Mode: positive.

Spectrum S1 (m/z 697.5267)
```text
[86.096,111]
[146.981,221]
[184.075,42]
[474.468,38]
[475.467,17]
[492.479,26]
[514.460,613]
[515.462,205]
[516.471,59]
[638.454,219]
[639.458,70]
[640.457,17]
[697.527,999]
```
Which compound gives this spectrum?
Lipid SM 32:1;O2 (C37H75N2O6P, [M+Na]+); chains and positions are not fixed. Estimated probability 0.96. Elutes at 664 s.
Peak assignments: 86.096 = C5H12N+; 184.075 = C12H10NO+; 474.468 = C32H60NO+; 697.527 = C37H75N2NaO6P+ precursor

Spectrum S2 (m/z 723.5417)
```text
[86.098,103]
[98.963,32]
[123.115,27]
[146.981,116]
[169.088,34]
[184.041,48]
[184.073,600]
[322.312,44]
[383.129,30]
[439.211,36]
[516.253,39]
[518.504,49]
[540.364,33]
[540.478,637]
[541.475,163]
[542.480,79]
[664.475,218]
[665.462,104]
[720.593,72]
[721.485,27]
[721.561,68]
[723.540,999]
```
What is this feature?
The ion is C39H77N2NaO6P+. Class: Sphingolipids. Estimated probability 0.99. Elutes at 677 s.
Peak assignments: 146.981 = C2H5NaO4P+; 540.478 = C36H62NO2+ (C3H15NNaO4P lost); 665.462 = C35H67N2NaO6P+ (C4H10 lost); 723.540 = C39H77N2NaO6P+ precursor

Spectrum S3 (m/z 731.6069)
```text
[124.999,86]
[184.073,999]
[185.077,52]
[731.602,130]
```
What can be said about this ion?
Fragments are those of a sphingomyelin. Mass fits SM 36:1;O2, C41H83N2O6P, as [M+H]+. Elutes at 686 s.
Peak assignments: 184.073 = C5H15NO4P+; 731.602 = C41H84N2O6P+ precursor

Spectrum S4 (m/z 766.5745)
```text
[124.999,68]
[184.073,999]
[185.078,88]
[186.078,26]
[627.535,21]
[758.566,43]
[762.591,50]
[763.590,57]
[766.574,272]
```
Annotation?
Level 3: PC O-36:5 | C44H80NO7P | [M+H]+. Elutes at 688 s.
Peak assignments: 124.999 = C2H6O4P+; 184.073 = C5H15NO4P+; 766.574 = C44H81NO7P+ precursor

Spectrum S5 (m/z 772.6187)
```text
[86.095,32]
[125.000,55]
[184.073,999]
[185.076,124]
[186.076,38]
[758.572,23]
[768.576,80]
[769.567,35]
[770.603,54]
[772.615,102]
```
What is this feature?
ether phosphatidylcholine; PC O-36:2; C44H86NO7P; [M+H]+. Elutes at 702 s.
Peak assignments: 125.000 = C2H6O4P+; 184.073 = C5H15NO4P+; 772.615 = C44H87NO7P+ precursor

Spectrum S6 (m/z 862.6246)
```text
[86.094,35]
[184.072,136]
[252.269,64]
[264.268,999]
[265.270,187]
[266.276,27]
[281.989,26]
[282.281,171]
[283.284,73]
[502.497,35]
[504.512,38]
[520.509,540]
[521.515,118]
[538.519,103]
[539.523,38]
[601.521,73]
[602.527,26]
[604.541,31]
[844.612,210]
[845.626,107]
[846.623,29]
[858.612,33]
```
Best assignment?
Tentative: Hex2Cer 18:1;O2/16:0 (C46H87NO13, [M+H]+). Double-bond positions are not determined. (dihexosylceramide). Elutes at 709 s.
Peak assignments: 252.269 = C17H34N+; 264.268 = C18H34N+; 502.497 = C34H64NO+; 504.512 = C34H66NO+; 520.509 = C34H66NO2+; 538.519 = C34H68NO3+; 844.612 = C46H86NO12+ (H2O lost)

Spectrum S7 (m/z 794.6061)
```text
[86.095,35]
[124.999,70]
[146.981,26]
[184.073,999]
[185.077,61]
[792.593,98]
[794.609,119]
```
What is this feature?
Likely formula C46H84NO7P ([M+H]+, ion C46H85NO7P+). Class: Glycerophospholipids. Estimated probability 0.95. Elutes at 711 s.
Peak assignments: 124.999 = C2H6O4P+; 184.073 = C5H15NO4P+; 794.609 = C46H85NO7P+ precursor

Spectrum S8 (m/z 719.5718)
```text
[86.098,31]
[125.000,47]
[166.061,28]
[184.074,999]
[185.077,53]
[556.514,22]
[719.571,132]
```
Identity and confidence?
Likely formula C39H79N2O7P ([M+H]+, ion C39H80N2O7P+). Estimated probability 0.90. Elutes at 711 s.
Peak assignments: 125.000 = C2H6O4P+; 184.074 = C5H15NO4P+; 719.571 = C39H80N2O7P+ precursor

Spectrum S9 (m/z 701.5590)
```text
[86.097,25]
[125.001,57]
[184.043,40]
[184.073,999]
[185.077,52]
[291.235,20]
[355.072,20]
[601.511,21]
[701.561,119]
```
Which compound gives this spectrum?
Level 3: SM 34:2;O2 | C39H77N2O6P | [M+H]+. Elutes at 713 s.
Peak assignments: 184.073 = C5H15NO4P+; 701.561 = C39H78N2O6P+ precursor

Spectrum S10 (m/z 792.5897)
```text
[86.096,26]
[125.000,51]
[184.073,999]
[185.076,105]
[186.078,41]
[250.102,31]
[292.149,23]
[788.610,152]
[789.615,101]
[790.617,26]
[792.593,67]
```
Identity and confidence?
ether phosphatidylcholine; PC O-38:6; C46H82NO7P; [M+H]+. Elutes at 715 s.
Peak assignments: 125.000 = C2H6O4P+; 184.073 = C5H15NO4P+; 792.593 = C46H83NO7P+ precursor

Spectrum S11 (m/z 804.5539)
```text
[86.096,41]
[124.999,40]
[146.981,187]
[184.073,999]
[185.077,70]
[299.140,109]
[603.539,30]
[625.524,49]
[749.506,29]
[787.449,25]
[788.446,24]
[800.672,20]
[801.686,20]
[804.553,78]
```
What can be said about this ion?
Lipid PC 38:7 (C46H78NO8P, [M+H]+); chains and positions are not fixed. Estimated probability 0.95. Elutes at 719 s.
Peak assignments: 86.096 = C5H12N+; 184.073 = C5H15NO4P+; 299.140 = C15H24O4P+; 804.553 = C46H79NO8P+ precursor

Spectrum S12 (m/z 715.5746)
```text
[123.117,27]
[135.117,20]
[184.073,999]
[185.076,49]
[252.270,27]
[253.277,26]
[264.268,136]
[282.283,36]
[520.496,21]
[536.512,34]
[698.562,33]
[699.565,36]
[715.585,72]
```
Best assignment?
Fragments are those of a sphingomyelin. Mass fits SM 35:2;O2, C40H79N2O6P, as [M+H]+. Elutes at 723 s.
Peak assignments: 184.073 = C5H15NO4P+; 264.268 = C18H34N+

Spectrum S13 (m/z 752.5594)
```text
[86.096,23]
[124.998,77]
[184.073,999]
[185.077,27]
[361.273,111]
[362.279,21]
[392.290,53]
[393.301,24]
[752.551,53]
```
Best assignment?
The ion is C43H79NO7P+. Class: Glycerophospholipids. Estimated probability 0.95. Elutes at 723 s.
Peak assignments: 184.073 = C5H15NO4P+; 361.273 = C23H37O3+; 752.551 = C43H79NO7P+ precursor

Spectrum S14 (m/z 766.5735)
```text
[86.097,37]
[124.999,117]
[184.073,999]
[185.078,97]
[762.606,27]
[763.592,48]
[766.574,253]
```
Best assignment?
ether phosphatidylcholine; PC O-36:5; C44H80NO7P; [M+H]+. Elutes at 727 s.
Peak assignments: 124.999 = C2H6O4P+; 184.073 = C5H15NO4P+; 766.574 = C44H81NO7P+ precursor

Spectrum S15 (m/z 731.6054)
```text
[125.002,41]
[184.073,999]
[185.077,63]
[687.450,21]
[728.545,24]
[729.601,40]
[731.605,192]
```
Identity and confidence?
SM 36:1;O2, C41H83N2O6P, [M+H]+; sphingomyelin by its class-specific fragments. Elutes at 729 s.
Peak assignments: 184.073 = C5H15NO4P+; 731.605 = C41H84N2O6P+ precursor

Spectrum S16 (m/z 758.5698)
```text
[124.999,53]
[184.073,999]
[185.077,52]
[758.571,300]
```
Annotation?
PC 34:2, C42H80NO8P, [M+H]+; phosphatidylcholine by its class-specific fragments. Elutes at 736 s.
Peak assignments: 124.999 = C2H6O4P+; 184.073 = C5H15NO4P+; 758.571 = C42H81NO8P+ precursor

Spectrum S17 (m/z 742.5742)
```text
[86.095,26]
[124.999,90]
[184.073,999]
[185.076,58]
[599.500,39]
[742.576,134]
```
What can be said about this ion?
ether phosphatidylcholine; PC O-34:3; C42H80NO7P; [M+H]+. Elutes at 747 s.
Peak assignments: 124.999 = C2H6O4P+; 184.073 = C5H15NO4P+

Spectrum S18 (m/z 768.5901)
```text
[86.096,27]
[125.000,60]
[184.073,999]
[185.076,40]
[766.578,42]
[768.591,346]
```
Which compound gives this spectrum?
ether phosphatidylcholine; PC O-36:4; C44H82NO7P; [M+H]+. Elutes at 748 s.
Peak assignments: 125.000 = C2H6O4P+; 184.073 = C5H15NO4P+; 768.591 = C44H83NO7P+ precursor

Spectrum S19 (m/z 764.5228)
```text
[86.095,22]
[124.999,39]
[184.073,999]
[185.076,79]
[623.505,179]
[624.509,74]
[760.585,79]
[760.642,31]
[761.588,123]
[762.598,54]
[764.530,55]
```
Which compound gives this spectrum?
The ion is C43H75NO8P+. Class: Glycerophospholipids. Estimated probability 0.99. Elutes at 752 s.
Peak assignments: 184.073 = C5H15NO4P+; 623.505 = C37H70NO4P+•; 764.530 = C43H75NO8P+ precursor

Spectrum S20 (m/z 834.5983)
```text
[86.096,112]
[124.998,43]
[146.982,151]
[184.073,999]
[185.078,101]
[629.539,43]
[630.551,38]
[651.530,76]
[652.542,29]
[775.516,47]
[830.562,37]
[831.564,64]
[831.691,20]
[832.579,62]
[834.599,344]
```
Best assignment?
Lipid PC 40:6 (C48H84NO8P, [M+H]+); chains and positions are not fixed. Estimated probability 0.93. Elutes at 753 s.
Peak assignments: 86.096 = C5H12N+; 184.073 = C5H15NO4P+; 651.530 = C36H76O7P+ (C12H9NO lost); 834.599 = C48H85NO8P+ precursor

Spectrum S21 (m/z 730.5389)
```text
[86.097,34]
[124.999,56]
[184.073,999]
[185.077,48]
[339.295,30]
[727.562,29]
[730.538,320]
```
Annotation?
[M+H]+ of PC 32:2, C40H76NO8P (rule-based lipid annotation). Elutes at 761 s.
Peak assignments: 124.999 = C2H6O4P+; 184.073 = C5H15NO4P+; 730.538 = C40H77NO8P+ precursor

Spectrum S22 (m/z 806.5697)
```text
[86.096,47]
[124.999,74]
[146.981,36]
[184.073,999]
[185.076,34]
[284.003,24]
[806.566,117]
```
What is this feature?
Lipid PC 38:6 (C46H80NO8P, [M+H]+); chains and positions are not fixed. Estimated probability 0.96. Elutes at 766 s.
Peak assignments: 86.096 = C5H12N+; 124.999 = C2H6O4P+; 184.073 = C5H15NO4P+; 806.566 = C46H81NO8P+ precursor

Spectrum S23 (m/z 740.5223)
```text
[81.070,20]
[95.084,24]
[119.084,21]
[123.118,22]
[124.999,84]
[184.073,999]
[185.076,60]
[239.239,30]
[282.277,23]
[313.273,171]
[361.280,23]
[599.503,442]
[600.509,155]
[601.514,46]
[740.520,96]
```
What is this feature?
The ion is C41H75NO8P+. Class: Glycerophospholipids. Estimated probability 1.00. Elutes at 770 s.
Peak assignments: 124.999 = C2H6O4P+; 184.073 = C5H15NO4P+; 313.273 = C19H37O3+; 599.503 = C39H67O4+ (C2H8NO4P lost); 740.520 = C41H75NO8P+ precursor

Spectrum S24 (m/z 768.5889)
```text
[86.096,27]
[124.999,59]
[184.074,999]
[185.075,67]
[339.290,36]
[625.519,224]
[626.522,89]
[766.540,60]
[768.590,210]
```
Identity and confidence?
Level 3: PC O-36:4 | C44H82NO7P | [M+H]+. Elutes at 783 s.
Peak assignments: 124.999 = C2H6O4P+; 184.074 = C5H15NO4P+; 625.519 = C41H69O4+ (C3H14NO3P lost); 768.590 = C44H83NO7P+ precursor

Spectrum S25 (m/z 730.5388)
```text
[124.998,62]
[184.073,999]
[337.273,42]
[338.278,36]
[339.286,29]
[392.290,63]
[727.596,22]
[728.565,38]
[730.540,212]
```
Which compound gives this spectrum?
[M+H]+ of PC 32:2, C40H76NO8P (rule-based lipid annotation). Elutes at 784 s.
Peak assignments: 184.073 = C5H15NO4P+; 337.273 = C21H37O3+; 730.540 = C40H77NO8P+ precursor

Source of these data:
Source: Homo sapiens
Mass spectrometer: maXis 4G
Preparation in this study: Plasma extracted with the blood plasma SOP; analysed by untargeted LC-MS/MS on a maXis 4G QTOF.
Clinical group: liver cirrhosis
Material: blood plasma
Project: Nobel twin study blood plasma
